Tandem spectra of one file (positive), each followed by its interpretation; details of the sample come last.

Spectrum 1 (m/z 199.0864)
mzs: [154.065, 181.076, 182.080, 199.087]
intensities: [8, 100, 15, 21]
The ion is C12H11N2O+. Confidence 1.00. Eluted at 7.3 min.
Peak formulas, by exact mass: 154.065 = C11H8N+ (loss of CH3NO) | 181.076 = C12H9N2+ (loss of H2O) | 199.087 = C12H11N2O+ (precursor)

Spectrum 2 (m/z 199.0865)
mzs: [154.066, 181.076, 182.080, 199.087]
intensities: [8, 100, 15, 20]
The ion is C12H11N2O+. Confidence 1.00. Eluted at 7.3 min.
Peak formulas, by exact mass: 154.066 = C11H8N+ (loss of CH3NO) | 181.076 = C12H9N2+ (loss of H2O) | 199.087 = C12H11N2O+ (precursor)

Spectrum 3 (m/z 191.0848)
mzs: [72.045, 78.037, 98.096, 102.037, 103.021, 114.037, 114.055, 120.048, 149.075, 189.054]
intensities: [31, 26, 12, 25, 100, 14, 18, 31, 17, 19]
C7H15N2O2S+; most likely C7H14N2O2S as [M+H]+. No structure assigned. Confidence 0.98. Eluted at 7.4 min.
Peak formulas, by exact mass: 72.045 = C3H6NO+ | 78.037 = C2H8NS+ | 98.096 = C6H12N+ (loss of CH3NO2S) | 102.037 = C4H8NS+ (loss of C3H7NO2) | 103.021 = C4H7OS+ (loss of C3H8N2O) | 114.037 = C5H8NS+ (loss of C2H7NO2) | 114.055 = C5H8NO2+ (loss of C2H7NS) | 120.048 = C4H10NOS+ (loss of C3H5NO) | 149.075 = C5H13N2OS+ (loss of C2H2O)

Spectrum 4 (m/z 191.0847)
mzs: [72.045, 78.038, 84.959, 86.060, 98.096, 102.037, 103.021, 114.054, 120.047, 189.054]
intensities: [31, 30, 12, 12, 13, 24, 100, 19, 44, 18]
C7H15N2O2S+; most likely C7H14N2O2S as [M+H]+. No structure assigned. Confidence 0.98. Eluted at 7.4 min.
Peak formulas, by exact mass: 72.045 = C3H6NO+ | 78.038 = C2H8NS+ | 86.060 = C4H8NO+ | 98.096 = C6H12N+ (loss of CH3NO2S) | 102.037 = C4H8NS+ (loss of C3H7NO2) | 103.021 = C4H7OS+ (loss of C3H8N2O) | 114.054 = C5H8NO2+ (loss of C2H7NS) | 120.047 = C4H10NOS+ (loss of C3H5NO)

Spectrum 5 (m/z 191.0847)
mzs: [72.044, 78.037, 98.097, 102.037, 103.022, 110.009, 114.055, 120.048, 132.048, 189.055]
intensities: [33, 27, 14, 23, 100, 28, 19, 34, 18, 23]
C7H15N2O2S+; most likely C7H14N2O2S as [M+H]+. No structure assigned. Confidence 0.96. Eluted at 7.4 min.
Peak formulas, by exact mass: 72.044 = C3H6NO+ | 78.037 = C2H8NS+ | 98.097 = C6H12N+ (loss of CH3NO2S) | 102.037 = C4H8NS+ (loss of C3H7NO2) | 103.022 = C4H7OS+ (loss of C3H8N2O) | 114.055 = C5H8NO2+ (loss of C2H7NS) | 120.048 = C4H10NOS+ (loss of C3H5NO) | 132.048 = C5H10NOS+ (loss of C2H5NO)

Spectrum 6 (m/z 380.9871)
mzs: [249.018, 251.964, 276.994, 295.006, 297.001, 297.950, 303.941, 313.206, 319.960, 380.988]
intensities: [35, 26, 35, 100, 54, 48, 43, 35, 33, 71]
Unassigned. Eluted at 7.5 min.

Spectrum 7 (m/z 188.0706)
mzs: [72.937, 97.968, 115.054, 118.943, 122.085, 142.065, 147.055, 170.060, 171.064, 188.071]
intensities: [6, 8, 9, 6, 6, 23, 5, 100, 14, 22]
The ion is C11H10NO2+. Confidence 1.00. Eluted at 7.6 min.
Peak formulas, by exact mass: 115.054 = C9H7+ (loss of C2H3NO2) | 142.065 = C10H8N+ (loss of CH2O2) | 170.060 = C11H8NO+ (loss of H2O) | 188.071 = C11H10NO2+ (precursor)

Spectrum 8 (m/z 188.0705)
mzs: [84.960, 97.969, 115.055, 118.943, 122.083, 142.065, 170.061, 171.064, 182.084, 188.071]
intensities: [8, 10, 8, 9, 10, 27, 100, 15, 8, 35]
The ion is C11H10NO2+. Confidence 1.00. Eluted at 7.7 min.
Peak formulas, by exact mass: 115.055 = C9H7+ (loss of C2H3NO2) | 142.065 = C10H8N+ (loss of CH2O2) | 170.061 = C11H8NO+ (loss of H2O) | 188.071 = C11H10NO2+ (precursor)

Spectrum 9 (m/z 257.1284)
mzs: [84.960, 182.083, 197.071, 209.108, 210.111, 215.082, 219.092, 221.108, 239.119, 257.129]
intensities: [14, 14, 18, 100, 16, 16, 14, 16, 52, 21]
The ion is C15H17N2O2+. Confidence 1.00. Eluted at 7.8 min.
Peak formulas, by exact mass: 197.071 = C12H9N2O+ (loss of C3H8O) | 209.108 = C14H13N2+ (loss of CH4O2) | 215.082 = C12H11N2O2+ (loss of C3H6) | 221.108 = C15H13N2+ (loss of 2 H2O) | 239.119 = C15H15N2O+ (loss of H2O) | 257.129 = C15H17N2O2+ (precursor)

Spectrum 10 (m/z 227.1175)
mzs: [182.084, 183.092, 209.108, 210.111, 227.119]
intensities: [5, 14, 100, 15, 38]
The ion is C14H15N2O+. Confidence 1.00. Eluted at 7.9 min.
Peak formulas, by exact mass: 183.092 = C12H11N2+ (loss of C2H4O) | 209.108 = C14H13N2+ (loss of H2O) | 227.119 = C14H15N2O+ (precursor)

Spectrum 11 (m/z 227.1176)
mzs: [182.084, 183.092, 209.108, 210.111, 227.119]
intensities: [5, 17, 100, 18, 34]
The ion is C14H15N2O+. Confidence 1.00. Eluted at 7.9 min.
Peak formulas, by exact mass: 183.092 = C12H11N2+ (loss of C2H4O) | 209.108 = C14H13N2+ (loss of H2O) | 227.119 = C14H15N2O+ (precursor)

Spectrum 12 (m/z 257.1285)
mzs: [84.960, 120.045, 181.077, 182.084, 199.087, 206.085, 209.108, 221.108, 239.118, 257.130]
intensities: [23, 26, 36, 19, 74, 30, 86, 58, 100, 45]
The ion is C15H17N2O2+. Confidence 1.00. Eluted at 7.9 min.
Peak formulas, by exact mass: 120.045 = C7H6NO+ | 181.077 = C12H9N2+ (loss of C3H8O2) | 182.084 = C12H10N2+• | 199.087 = C12H11N2O+ (loss of C3H6O) | 206.085 = C14H10N2+• | 209.108 = C14H13N2+ (loss of CH4O2) | 221.108 = C15H13N2+ (loss of 2 H2O) | 239.118 = C15H15N2O+ (loss of H2O) | 257.130 = C15H17N2O2+ (precursor)

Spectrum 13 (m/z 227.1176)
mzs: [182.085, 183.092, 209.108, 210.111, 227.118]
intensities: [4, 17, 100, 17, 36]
The ion is C14H15N2O+. Confidence 1.00. Eluted at 7.9 min.
Peak formulas, by exact mass: 183.092 = C12H11N2+ (loss of C2H4O) | 209.108 = C14H13N2+ (loss of H2O) | 227.118 = C14H15N2O+ (precursor)

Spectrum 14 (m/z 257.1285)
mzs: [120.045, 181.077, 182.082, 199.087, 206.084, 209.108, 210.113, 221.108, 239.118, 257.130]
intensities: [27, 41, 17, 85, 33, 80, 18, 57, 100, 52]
The ion is C15H17N2O2+. Confidence 1.00. Eluted at 7.9 min.
Peak formulas, by exact mass: 120.045 = C7H6NO+ | 181.077 = C12H9N2+ (loss of C3H8O2) | 199.087 = C12H11N2O+ (loss of C3H6O) | 206.084 = C14H10N2+• | 209.108 = C14H13N2+ (loss of CH4O2) | 221.108 = C15H13N2+ (loss of 2 H2O) | 239.118 = C15H15N2O+ (loss of H2O) | 257.130 = C15H17N2O2+ (precursor)

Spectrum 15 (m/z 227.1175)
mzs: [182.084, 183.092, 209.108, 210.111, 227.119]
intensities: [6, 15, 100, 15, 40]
The ion is C14H15N2O+. Confidence 1.00. Eluted at 7.9 min.
Peak formulas, by exact mass: 183.092 = C12H11N2+ (loss of C2H4O) | 209.108 = C14H13N2+ (loss of H2O) | 227.119 = C14H15N2O+ (precursor)

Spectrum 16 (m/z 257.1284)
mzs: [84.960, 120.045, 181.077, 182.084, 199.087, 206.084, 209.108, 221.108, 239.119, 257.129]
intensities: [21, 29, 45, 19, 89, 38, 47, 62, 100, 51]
The ion is C15H17N2O2+. Confidence 1.00. Eluted at 7.9 min.
Peak formulas, by exact mass: 120.045 = C7H6NO+ | 181.077 = C12H9N2+ (loss of C3H8O2) | 182.084 = C12H10N2+• | 199.087 = C12H11N2O+ (loss of C3H6O) | 206.084 = C14H10N2+• | 209.108 = C14H13N2+ (loss of CH4O2) | 221.108 = C15H13N2+ (loss of 2 H2O) | 239.119 = C15H15N2O+ (loss of H2O) | 257.129 = C15H17N2O2+ (precursor)

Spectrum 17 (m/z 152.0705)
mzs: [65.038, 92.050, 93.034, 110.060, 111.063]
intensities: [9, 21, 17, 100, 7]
C8H10NO2+; most likely C8H9NO2 as [M+H]+. No structure assigned. Confidence 0.96. Eluted at 8.1 min.
Peak formulas, by exact mass: 65.038 = C5H5+ (loss of C3H5NO2) | 92.050 = C6H6N+ (loss of C2H4O2) | 93.034 = C6H5O+ (loss of C2H5NO) | 110.060 = C6H8NO+ (loss of C2H2O)
Chance of each structure for C8H9NO2 [M+H]+: Acetaminophen, CC(=O)Nc1ccc(O)cc1 (0.43) | 2-Acetamidophenol, CC(=O)Nc1ccccc1O (0.18) | none of these (0.39)

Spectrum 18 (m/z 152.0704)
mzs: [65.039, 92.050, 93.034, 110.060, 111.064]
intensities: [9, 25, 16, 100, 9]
The ion is C8H10NO2+. Confidence 1.00. Eluted at 8.1 min.
Peak formulas, by exact mass: 65.039 = C5H5+ (loss of C3H5NO2) | 92.050 = C6H6N+ (loss of C2H4O2) | 93.034 = C6H5O+ (loss of C2H5NO) | 110.060 = C6H8NO+ (loss of C2H2O)

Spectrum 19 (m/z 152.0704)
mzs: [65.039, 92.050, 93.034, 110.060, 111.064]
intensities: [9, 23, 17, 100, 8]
The ion is C8H10NO2+. Confidence 1.00. Eluted at 8.2 min.
Peak formulas, by exact mass: 65.039 = C5H5+ (loss of C3H5NO2) | 92.050 = C6H6N+ (loss of C2H4O2) | 93.034 = C6H5O+ (loss of C2H5NO) | 110.060 = C6H8NO+ (loss of C2H2O)

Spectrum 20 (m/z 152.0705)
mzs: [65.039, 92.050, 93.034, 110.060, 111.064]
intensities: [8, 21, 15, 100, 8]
The ion is C8H10NO2+. Confidence 1.00. Eluted at 8.2 min.
Peak formulas, by exact mass: 65.039 = C5H5+ (loss of C3H5NO2) | 92.050 = C6H6N+ (loss of C2H4O2) | 93.034 = C6H5O+ (loss of C2H5NO) | 110.060 = C6H8NO+ (loss of C2H2O)

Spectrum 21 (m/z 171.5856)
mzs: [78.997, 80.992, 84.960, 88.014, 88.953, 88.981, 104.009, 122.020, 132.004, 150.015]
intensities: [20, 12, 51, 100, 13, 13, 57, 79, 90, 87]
No confident match or formula. Eluted at 8.3 min.

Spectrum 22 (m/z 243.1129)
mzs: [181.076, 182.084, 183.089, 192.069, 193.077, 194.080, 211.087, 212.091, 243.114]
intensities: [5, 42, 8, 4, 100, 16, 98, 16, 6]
The ion is C14H15N2O2+. Confidence 1.00. Eluted at 8.3 min.
Peak formulas, by exact mass: 181.076 = C12H9N2+ (loss of C2H6O2) | 182.084 = C12H10N2+• | 193.077 = C13H9N2+ (loss of CH6O2) | 211.087 = C13H11N2O+ (loss of CH4O) | 243.114 = C14H15N2O2+ (precursor)

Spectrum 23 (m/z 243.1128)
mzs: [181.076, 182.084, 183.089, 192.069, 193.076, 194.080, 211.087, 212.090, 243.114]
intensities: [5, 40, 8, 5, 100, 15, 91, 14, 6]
The ion is C14H15N2O2+. Class: Harmala alkaloids. Confidence 1.00. Eluted at 8.3 min.
Peak formulas, by exact mass: 181.076 = C12H9N2+ (loss of C2H6O2) | 182.084 = C12H10N2+• | 193.076 = C13H9N2+ (loss of CH6O2) | 211.087 = C13H11N2O+ (loss of CH4O) | 243.114 = C14H15N2O2+ (precursor)

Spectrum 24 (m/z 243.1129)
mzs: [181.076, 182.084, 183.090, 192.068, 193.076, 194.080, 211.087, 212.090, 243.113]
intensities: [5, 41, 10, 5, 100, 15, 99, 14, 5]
The ion is C14H15N2O2+. Class: Harmala alkaloids. Confidence 1.00. Eluted at 8.4 min.
Peak formulas, by exact mass: 181.076 = C12H9N2+ (loss of C2H6O2) | 182.084 = C12H10N2+• | 193.076 = C13H9N2+ (loss of CH6O2) | 211.087 = C13H11N2O+ (loss of CH4O) | 243.113 = C14H15N2O2+ (precursor)

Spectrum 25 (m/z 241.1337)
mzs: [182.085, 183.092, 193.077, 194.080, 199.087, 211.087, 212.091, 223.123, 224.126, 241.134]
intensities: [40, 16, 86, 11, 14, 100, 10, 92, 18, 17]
C15H17N2O+; most likely C15H16N2O as [M+H]+. No structure assigned. Confidence 0.99. Eluted at 8.4 min.
Peak formulas, by exact mass: 182.085 = C12H10N2+• | 183.092 = C12H11N2+ (loss of C3H6O) | 193.077 = C13H9N2+ (loss of C2H8O) | 199.087 = C12H11N2O+ (loss of C3H6) | 211.087 = C13H11N2O+ (loss of C2H6) | 223.123 = C15H15N2+ (loss of H2O) | 241.134 = C15H17N2O+ (precursor)

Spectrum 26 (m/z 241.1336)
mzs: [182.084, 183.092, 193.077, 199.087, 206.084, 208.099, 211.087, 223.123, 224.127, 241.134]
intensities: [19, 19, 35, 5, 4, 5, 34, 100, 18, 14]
C15H17N2O+; most likely C15H16N2O as [M+H]+. No structure assigned. Confidence 0.99. Eluted at 8.5 min.
Peak formulas, by exact mass: 182.084 = C12H10N2+• | 183.092 = C12H11N2+ (loss of C3H6O) | 193.077 = C13H9N2+ (loss of C2H8O) | 199.087 = C12H11N2O+ (loss of C3H6) | 211.087 = C13H11N2O+ (loss of C2H6) | 223.123 = C15H15N2+ (loss of H2O) | 241.134 = C15H17N2O+ (precursor)

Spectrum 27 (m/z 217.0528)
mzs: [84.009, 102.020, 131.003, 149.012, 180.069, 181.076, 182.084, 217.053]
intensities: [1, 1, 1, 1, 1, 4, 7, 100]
The ion is C12H10ClN2+. Confidence 0.92. Eluted at 8.6 min.
Peak formulas, by exact mass: 181.076 = C12H9N2+ (loss of HCl) | 182.084 = C12H10N2+• | 217.053 = C12H10ClN2+ (precursor)
Chance of each structure: 2-chloro-5,10-dihydrophenazine, Clc1ccc2c(c1)Nc1ccccc1N2 as [M+H]+ (0.10) | Nostocarboline, C[n+]1ccc2c(c1)[nH]c1ccc(Cl)cc12 as [M]+ (0.07) | none of these (0.83)

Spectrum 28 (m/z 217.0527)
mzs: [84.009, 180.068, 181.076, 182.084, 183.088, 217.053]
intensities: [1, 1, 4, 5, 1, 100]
The ion is C12H10ClN2+. Confidence 0.92. Eluted at 8.6 min.
Peak formulas, by exact mass: 181.076 = C12H9N2+ (loss of HCl) | 182.084 = C12H10N2+• | 217.053 = C12H10ClN2+ (precursor)
Chance of each structure: 2-chloro-5,10-dihydrophenazine, Clc1ccc2c(c1)Nc1ccccc1N2 as [M+H]+ (0.11) | Nostocarboline, C[n+]1ccc2c(c1)[nH]c1ccc(Cl)cc12 as [M]+ (0.07) | none of these (0.82)

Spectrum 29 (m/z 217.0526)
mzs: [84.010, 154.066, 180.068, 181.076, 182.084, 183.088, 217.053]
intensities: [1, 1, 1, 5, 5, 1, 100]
The ion is C12H10ClN2+. Confidence 0.92. Eluted at 8.6 min.
Peak formulas, by exact mass: 154.066 = C11H8N+ (loss of CH2ClN) | 181.076 = C12H9N2+ (loss of HCl) | 182.084 = C12H10N2+• | 217.053 = C12H10ClN2+ (precursor)
Chance of each structure: 2-chloro-5,10-dihydrophenazine, Clc1ccc2c(c1)Nc1ccccc1N2 as [M+H]+ (0.11) | Nostocarboline, C[n+]1ccc2c(c1)[nH]c1ccc(Cl)cc12 as [M]+ (0.07) | none of these (0.82)

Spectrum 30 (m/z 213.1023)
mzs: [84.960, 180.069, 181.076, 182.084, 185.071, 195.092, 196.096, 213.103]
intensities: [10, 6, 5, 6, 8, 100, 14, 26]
C13H13N2O+; most likely C13H12N2O as [M+H]+. No structure assigned. Confidence 0.95. Eluted at 8.6 min.
Peak formulas, by exact mass: 181.076 = C12H9N2+ (loss of CH4O) | 185.071 = C11H9N2O+ (loss of C2H4) | 195.092 = C13H11N2+ (loss of H2O) | 213.103 = C13H13N2O+ (precursor)
Chance of each structure for C13H12N2O [M+H]+: Cordysinin C, CC(O)c1nccc2c1[nH]c1ccccc12 (0.07) | 2-(9H-beta-Carbolin-1-yl)ethanol, OCCc1nccc2c1[nH]c1ccccc12 (0.06) | 1-(1H-perimidin-2-yl)ethanol, CC(O)C1=Nc2cccc3cccc(c23)N1 (0.04) | 1-(9H-pyrido[3,4-b]indol-3-yl)ethanol, CC(O)c1cc2c(cn1)[nH]c1ccccc12 (0.03) | none of these (0.80)

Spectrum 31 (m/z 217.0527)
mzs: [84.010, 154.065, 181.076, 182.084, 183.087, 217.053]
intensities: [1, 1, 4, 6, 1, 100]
C12H10ClN2+; most likely C12H9ClN2 as [M+H]+. No structure assigned. Confidence 0.92. Eluted at 8.6 min.
Peak formulas, by exact mass: 154.065 = C11H8N+ (loss of CH2ClN) | 181.076 = C12H9N2+ (loss of HCl) | 182.084 = C12H10N2+• | 217.053 = C12H10ClN2+ (precursor)
Chance of each structure for C12H9ClN2 [M+H]+: 6-chloro-1-methyl-9H-pyrido[3,4-b]indole, Cc1nccc2c1[nH]c1ccc(Cl)cc12 (0.16) | ClCc1nccc2c1[nH]c1ccccc12 (in silico) (0.11) | 7-chloro-1-methyl-9H-pyrido[3,4-b]indole, Cc1nccc2c1[nH]c1cc(Cl)ccc12 (0.08) | 3-chloro-1-methyl-9H-pyrido[3,4-b]indole, Cc1nc(Cl)cc2c1[nH]c1ccccc12 (0.03) | none of these (0.62)

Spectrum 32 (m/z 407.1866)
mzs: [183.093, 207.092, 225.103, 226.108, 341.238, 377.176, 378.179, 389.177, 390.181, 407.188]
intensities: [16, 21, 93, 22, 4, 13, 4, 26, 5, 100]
C26H23N4O+; most likely C26H22N4O as [M+H]+. No structure assigned. Class: Harmala alkaloids. Confidence 0.93. Eluted at 8.6 min.
Peak formulas, by exact mass: 183.093 = C12H11N2+ | 207.092 = C14H11N2+ | 225.103 = C14H13N2O+ | 377.176 = C25H21N4+ (loss of CH2O) | 389.177 = C26H21N4+ (loss of H2O) | 407.188 = C26H23N4O+ (precursor)

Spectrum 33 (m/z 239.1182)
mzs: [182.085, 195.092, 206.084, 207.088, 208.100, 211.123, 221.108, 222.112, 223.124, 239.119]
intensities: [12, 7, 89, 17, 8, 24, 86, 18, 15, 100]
C15H15N2O+; most likely C15H14N2O as [M+H]+. No structure assigned. Confidence 0.96. Eluted at 8.7 min.
Peak formulas, by exact mass: 195.092 = C13H11N2+ (loss of C2H4O) | 206.084 = C14H10N2+• | 211.123 = C14H15N2+ (loss of CO) | 221.108 = C15H13N2+ (loss of H2O) | 239.119 = C15H15N2O+ (precursor)

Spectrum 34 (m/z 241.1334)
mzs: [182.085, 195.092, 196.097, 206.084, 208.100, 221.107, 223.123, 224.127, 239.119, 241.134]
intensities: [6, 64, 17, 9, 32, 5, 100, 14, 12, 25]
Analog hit: Velnacrine | Nc1c2c(nc3ccccc13)CCCC2O | [M+H]+ | delta +26.0157 | +C2H2. So [M+H]+ of C15H16N2O. Probably C2H2 more (two carbons and a double bond); the site is not known. The formula is firmer than the structure. Eluted at 8.8 min.
Peak formulas, by exact mass: 195.092 = C13H11N2+ (loss of C2H6O) | 208.100 = C14H12N2+• | 223.123 = C15H15N2+ (loss of H2O) | 241.134 = C15H17N2O+ (precursor)

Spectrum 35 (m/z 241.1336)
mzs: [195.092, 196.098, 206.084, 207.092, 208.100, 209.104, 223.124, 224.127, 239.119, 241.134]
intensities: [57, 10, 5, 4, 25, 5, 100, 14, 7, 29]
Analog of Velnacrine (Nc1c2c(nc3ccccc13)CCCC2O); mass difference +26.0157, +C2H2. So [M+H]+ of C15H16N2O. Most simply C2H2 more (two carbons and a double bond), position undetermined. The link is tentative. Eluted at 8.8 min.
Peak formulas, by exact mass: 195.092 = C13H11N2+ (loss of C2H6O) | 207.092 = C14H11N2+ (loss of CH6O) | 208.100 = C14H12N2+• | 223.124 = C15H15N2+ (loss of H2O) | 241.134 = C15H17N2O+ (precursor)

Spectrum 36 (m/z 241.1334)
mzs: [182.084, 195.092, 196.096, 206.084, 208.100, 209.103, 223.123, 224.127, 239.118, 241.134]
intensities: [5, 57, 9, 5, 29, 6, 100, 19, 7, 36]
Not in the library, but it fragments like Velnacrine (Nc1c2c(nc3ccccc13)CCCC2O) offset by +26.0157 = +C2H2. Formula C15H16N2O, [M+H]+. Reads as C2H2 more (two carbons and a double bond). Treat the relationship as a lead only. Eluted at 8.8 min.
Peak formulas, by exact mass: 195.092 = C13H11N2+ (loss of C2H6O) | 208.100 = C14H12N2+• | 223.123 = C15H15N2+ (loss of H2O) | 241.134 = C15H17N2O+ (precursor)

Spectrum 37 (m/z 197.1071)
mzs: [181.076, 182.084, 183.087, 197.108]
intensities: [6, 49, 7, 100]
C13H13N2+; most likely C13H12N2 as [M+H]+. No structure assigned. Confidence 0.92. Eluted at 8.9 min.
Peak formulas, by exact mass: 181.076 = C12H9N2+ (loss of CH4) | 182.084 = C12H10N2+• | 197.108 = C13H13N2+ (precursor)
Chance of each structure for C13H12N2 [M+H]+: Ethylbeta-carboline, CCc1nccc2c1[nH]c1ccccc12 (0.30) | none of these (0.70)

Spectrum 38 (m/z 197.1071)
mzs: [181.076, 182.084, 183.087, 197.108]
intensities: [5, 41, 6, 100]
C13H13N2+; most likely C13H12N2 as [M+H]+. No structure assigned. Confidence 0.99. Eluted at 8.9 min.
Peak formulas, by exact mass: 181.076 = C12H9N2+ (loss of CH4) | 182.084 = C12H10N2+• | 197.108 = C13H13N2+ (precursor)
Chance of each structure for C13H12N2 [M+H]+: Ethylbeta-carboline, CCc1nccc2c1[nH]c1ccccc12 (0.13) | none of these (0.87)

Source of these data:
Sample origin: Pseudomonas protegens
Instrument: maXis
Preparation in this study: Cultures grown in DMBgly, KsB, MM9 or R4 media; extracts analysed by LC-MS/MS on a maXis qTOF.
This injection: medium: DMBgly; strain: Pf5
Dataset: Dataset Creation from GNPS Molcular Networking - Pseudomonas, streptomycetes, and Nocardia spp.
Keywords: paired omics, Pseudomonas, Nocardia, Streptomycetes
